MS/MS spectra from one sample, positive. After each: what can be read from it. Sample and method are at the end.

{"id": "S1", "parentMz": 388.3418, "chargeState": "1+", "mz_values": [388.3415, 371.3158, 371.2345, 371.2204, 259.1870, 241.1813, 147.0655, 129.0539, 111.0431, 101.0608, 71.0860], "intensity_values": [17, 100, 3, 2, 19, 19, 15, 51, 14, 10, 3], "annotation": ["C22H46NO4+ precursor", "C22H43O4+", "", "", "", "", "C6H11O4+", "C6H9O3+", "C6H7O2+", "C5H9O2+", ""]}
Annotation: The ion is C22H46NO4+. Class: Fatty Acyls. Confidence 1.00. RT 217 s.

{"id": "S2", "parentMz": 408.3130, "chargeState": "1+", "mz_values": [391.2841, 279.1594, 261.1484, 167.0334, 149.0228, 113.1322, 71.0868], "intensity_values": [72, 12, 4, 17, 100, 3, 3], "annotation": ["C24H39O4+", "C16H23O4+", "", "C8H7O4+", "C8H5O3+", "", ""]}
Annotation: Likely formula C24H38O4 ([M+NH4]+, ion C24H42NO4+). Class: Benzene and substituted derivatives. Confidence 0.96. RT 230 s.
Structure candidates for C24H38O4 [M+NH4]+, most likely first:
Bis(2-ethylhexyl) terephthalate, CCCCC(CC)COC(=O)c1ccc(C(=O)OCC(CC)CCCC)cc1: 0.43
bis(2-ethylhexyl) benzene-1,3-dicarboxylate, CCCCC(CC)COC(=O)c1cccc(C(=O)OCC(CC)CCCC)c1: 0.05
none of these: 0.52

{"id": "S3", "parentMz": 335.1246, "chargeState": "1+", "mz_values": [335.1264, 256.9650, 205.0843, 149.0224], "intensity_values": [100, 4, 2, 6], "annotation": ["C19H20NaO4+ precursor", "", "", "C8H5O3+"]}
Annotation: Likely formula C19H20O4 ([M+Na]+, ion C19H20NaO4+). Confidence 0.97. RT 244 s.

{"id": "S4", "parentMz": 444.4022, "chargeState": "1+", "mz_values": [444.4044, 427.3764, 315.2509, 297.2416, 203.1273, 185.1169, 139.1108, 121.0991], "intensity_values": [24, 100, 18, 13, 4, 79, 12, 5], "annotation": ["C26H54NO4+ precursor", "C26H51O4+", "C18H35O4+", "", "C10H19O4+", "C10H17O3+", "C9H15O+", ""]}
Annotation: Likely formula C26H50O4 ([M+NH4]+, ion C26H54NO4+). Class: Fatty Acyls. Confidence 1.00. RT 326 s.
Structure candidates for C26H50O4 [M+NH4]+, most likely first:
Dioctyl sebacate, CCCCCCCCOC(=O)CCCCCCCCC(=O)OCCCCCCCC: 0.30
bis (2ethylhexyl) sebacate, CCCCC(CC)COC(=O)CCCCCCCCC(=O)OCC(CC)CCCC: 0.09
bis(6-methylheptyl) decanedioate, CC(C)CCCCCOC(=O)CCCCCCCCC(=O)OCCCCCC(C)C: 0.07
none of these: 0.54

{"id": "S5", "parentMz": 498.4145, "chargeState": "1+", "mz_values": [498.4141, 481.3855, 463.3783, 372.9725, 211.0947, 193.0857, 165.0897, 137.0935], "intensity_values": [48, 3, 100, 4, 32, 21, 67, 4], "annotation": ["C29H56NO5+ precursor", "", "C29H51O4+", "", "C11H15O4+", "C11H13O3+", "C10H13O2+", ""]}
Annotation: The ion is C29H56NO5+. Confidence 0.99. RT 327 s.

{"id": "S6", "parentMz": 890.5741, "chargeState": "1+", "mz_values": [890.5730, 873.5468, 613.5159, 327.2885], "intensity_values": [19, 21, 100, 6], "annotation": ["C46H85NO13P+ precursor", "C46H82O13P+", "C40H69O4+", "C20H39O3+"]}
Annotation: Likely formula C46H81O13P ([M+NH4]+, ion C46H85NO13P+). Confidence 0.99. RT 331 s.

{"id": "S7", "parentMz": 427.3766, "chargeState": "1+", "mz_values": [427.3772, 410.4013, 409.3607, 383.1856, 341.1391, 315.2523, 297.2412, 203.1257, 185.1162, 149.0944, 149.0175, 139.1113, 121.1023, 105.0304, 97.0664, 71.0877], "intensity_values": [94, 10, 2, 4, 3, 19, 13, 5, 100, 3, 2, 16, 4, 4, 3, 3], "annotation": ["C26H51O4+ precursor", "", "", "", "", "C18H35O4+", "C18H33O3+", "C10H19O4+", "C10H17O3+", "", "", "C9H15O+", "C9H13+", "", "", ""]}
Annotation: Likely formula C26H50O4 ([M+H]+, ion C26H51O4+). Class: Fatty Acyls. Confidence 0.98. RT 341 s.
Structure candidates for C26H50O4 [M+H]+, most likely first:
Dioctyl sebacate, CCCCCCCCOC(=O)CCCCCCCCC(=O)OCCCCCCCC: 0.30
bis (2ethylhexyl) sebacate, CCCCC(CC)COC(=O)CCCCCCCCC(=O)OCC(CC)CCCC: 0.14
bis(6-methylheptyl) decanedioate, CC(C)CCCCCOC(=O)CCCCCCCCC(=O)OCCCCCC(C)C: 0.04
none of these: 0.52

{"id": "S8", "parentMz": 352.2476, "chargeState": "1+", "mz_values": [352.2479, 335.3009, 279.0882, 86.0962, 74.0975], "intensity_values": [68, 4, 7, 9, 100], "annotation": ["C20H34NO4+ precursor", "", "", "C5H12N+", "C4H12N+"]}
Annotation: The ion is C20H34NO4+. Confidence 0.97. RT 342 s.

{"id": "S9", "parentMz": 486.4148, "chargeState": "1+", "mz_values": [486.4144, 469.3890, 353.3039, 253.2882, 199.0957, 197.2252, 183.2087, 169.1938, 155.1780, 141.1627, 127.1482, 113.1319, 101.0233, 99.1165, 85.1012, 71.0867, 57.0721], "intensity_values": [98, 100, 38, 42, 18, 3, 4, 5, 4, 4, 3, 2, 5, 3, 7, 8, 5], "annotation": ["C28H56NO5+ precursor", "C28H53O5+", "C22H41O3+", "C18H37+", "C10H15O4+", "", "", "C12H25+", "C11H23+", "C10H21+", "", "", "C4H5O3+", "", "C6H13+", "C5H11+", ""]}
Annotation: Likely formula C28H52O5 ([M+NH4]+, ion C28H56NO5+). Confidence 0.97. RT 346 s.

{"id": "S10", "parentMz": 600.5187, "chargeState": "1+", "mz_values": [600.5161, 583.4926, 565.4843, 453.3593, 415.2504, 327.2522, 313.2715, 309.2416, 295.2250, 291.2318, 277.2163, 259.2053, 217.1418, 199.1318, 197.1548, 185.1174, 177.1111, 165.1264, 133.0852, 113.0937], "intensity_values": [72, 100, 16, 4, 17, 49, 2, 57, 45, 4, 30, 4, 4, 3, 3, 3, 2, 3, 2, 2], "annotation": ["C35H70NO6+ precursor", "C35H67O6+", "C35H65O5+", "", "", "C19H35O4+", "", "C19H33O3+", "C18H31O3+", "C19H31O2+", "C18H29O2+", "", "C11H21O4+", "", "", "", "", "", "", ""]}
Annotation: Likely formula C35H66O6 ([M+NH4]+, ion C35H70NO6+). Confidence 0.74. RT 366 s.

{"id": "S11", "parentMz": 717.5898, "chargeState": "1+", "mz_values": [717.5887, 715.2999, 699.5796, 184.0731, 125.0002, 86.0980], "intensity_values": [100, 5, 10, 61, 4, 2], "annotation": ["C40H82N2O6P+ precursor", "", "C40H80N2O5P+", "C5H15NO4P+", "C2H6O4P+", ""]}
Annotation: SM 35:1;O2, C40H81N2O6P, [M+H]+; sphingomyelin by its class-specific fragments. RT 373 s.

{"id": "S12", "parentMz": 768.5740, "chargeState": "1+", "mz_values": [768.5745, 751.5487, 579.5334, 327.2897], "intensity_values": [11, 11, 100, 2], "annotation": ["C40H83NO10P+ precursor", "C40H80O10P+", "C37H71O4+", ""]}
Annotation: Likely formula C40H79O10P ([M+NH4]+, ion C40H83NO10P+). Class: Glycerophospholipids. Confidence 0.98. RT 381 s.

{"id": "S13", "parentMz": 678.4775, "chargeState": "1+", "mz_values": [678.4764, 661.4507, 580.5382, 535.3103, 491.2739, 400.2276, 291.2316, 247.2121, 247.2015, 177.1133, 165.0938, 147.0806, 133.0862, 89.0612], "intensity_values": [100, 12, 11, 1, 1, 1, 2, 1, 1, 1, 1, 1, 1, 1], "annotation": ["C35H68NO11+ precursor", "C35H65O11+", "", "C26H47O11+", "", "", "C19H31O2+", "", "", "C8H17O4+", "", "C10H11O+", "C6H13O3+", ""]}
Annotation: Likely formula C35H64O11 ([M+NH4]+, ion C35H68NO11+). Confidence 0.97. RT 400 s.
Structure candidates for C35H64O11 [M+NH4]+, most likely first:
CCCCCCCCCc1ccc(OCCOCCOCCOCCOCCOCCOCCOCCOCCOCCO)cc1: 0.30
CCCCCCCCCc1ccccc1OCCOCCOCCOCCOCCOCCOCCOCCOCCOCCO: 0.07
CCC(C)CCC(CC)c1ccc(OCCOCCOCCOCCOCCOCCOCCOCCOCCOCCO)cc1: 0.07
CC(C)CCCCCCc1ccc(OCCOCCOCCOCCOCCOCCOCCOCCOCCOCCO)cc1: 0.06
CCCCCCC(C)(C)c1ccc(OCCOCCOCCOCCOCCOCCOCCOCCOCCOCCO)cc1: 0.06
none of these: 0.44

{"id": "S14", "parentMz": 651.6371, "chargeState": "1+", "mz_values": [651.6384, 552.5329, 534.5201, 516.5118, 504.5161, 335.2419, 334.2393, 282.2769, 264.2672], "intensity_values": [26, 31, 100, 7, 3, 8, 6, 4, 29], "annotation": ["C41H83N2O3+ precursor", "C35H70NO3+", "C35H68NO2+", "", "", "", "", "C18H36NO+", "C18H34N+"]}
Annotation: [M+NH4]+ of Cer 41:2;O2, C41H79NO3. Confidence 0.91. RT 429 s.

{"id": "S15", "parentMz": 534.5230, "chargeState": "1+", "mz_values": [534.5245, 516.5146, 504.5125, 282.2772, 270.2792, 264.2689, 252.2684], "intensity_values": [100, 8, 3, 11, 1, 62, 5], "annotation": ["C35H68NO2+ precursor", "C35H66NO+", "C34H66NO+", "C18H36NO+", "", "C18H34N+", "C17H34N+"]}
Annotation: The ion is C35H68NO2+. Class: Sphingolipids. Confidence 1.00. RT 431 s.

{"id": "S16", "parentMz": 699.4932, "chargeState": "1+", "mz_values": [699.4901, 619.5571, 601.5137, 579.5339, 447.2381, 426.3270, 120.9663], "intensity_values": [100, 1, 19, 16, 1, 1, 1], "annotation": ["C37H73NaO8P+ precursor", "", "C37H70NaO4+", "C35H72NaO4+", "", "", ""]}
Annotation: Likely formula C37H73O8P ([M+Na]+, ion C37H73NaO8P+). Class: Glycerophospholipids. Confidence 0.99. RT 472 s.

{"id": "S17", "parentMz": 612.5547, "chargeState": "1+", "mz_values": [612.5498, 595.5300, 577.5181, 339.2925, 313.2795], "intensity_values": [22, 8, 100, 14, 14], "annotation": ["C37H74NO5+ precursor", "C37H71O5+", "C37H69O4+", "", ""]}
Annotation: Likely formula C37H70O5 ([M+NH4]+, ion C37H74NO5+). Class: Glycerolipids. Confidence 0.96. RT 481 s.

{"id": "S18", "parentMz": 548.5015, "chargeState": "1+", "mz_values": [548.5024, 531.4776, 475.4131, 419.3513, 219.1735, 205.1213, 167.0699, 163.1108, 149.0596, 107.0493], "intensity_values": [84, 14, 100, 81, 3, 3, 17, 4, 30, 12], "annotation": ["C35H66NO3+ precursor", "C35H63O3+", "C31H55O3+", "C27H47O3+", "", "", "C9H11O3+", "", "C9H9O2+", "C7H7O+"]}
Annotation: The ion is C35H66NO3+. Class: Fatty Acyls. Confidence 1.00. RT 489 s.

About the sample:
Sample: run type: standard; method: positive mode; material: lipid standards
Study: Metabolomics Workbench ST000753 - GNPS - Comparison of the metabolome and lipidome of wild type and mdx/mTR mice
